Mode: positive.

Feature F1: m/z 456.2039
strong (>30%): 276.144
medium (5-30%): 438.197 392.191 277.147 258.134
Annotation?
Level 4: C25H29NO7 | [M+H]+. It comes off at 36 s.
Assigned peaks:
258.134 C12H20NO5+
276.144 C12H22NO6+

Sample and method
Organism or sample type: Streptomyces sp. S29 and Botrytis cinerea
Instrument: Bruker maXis II
Preparation in this study: Sec-butanol extracts of ISP2 cultures, desferrioxamine-rich fractions, LC-MS on a Bruker maXis II.
Sample metadata: treatment: co-culture with Botrytis cinerea; medium: ISP2
Title: Lupine rhizosphere culture collection - Streptomyces sp. S29 coculture dataset
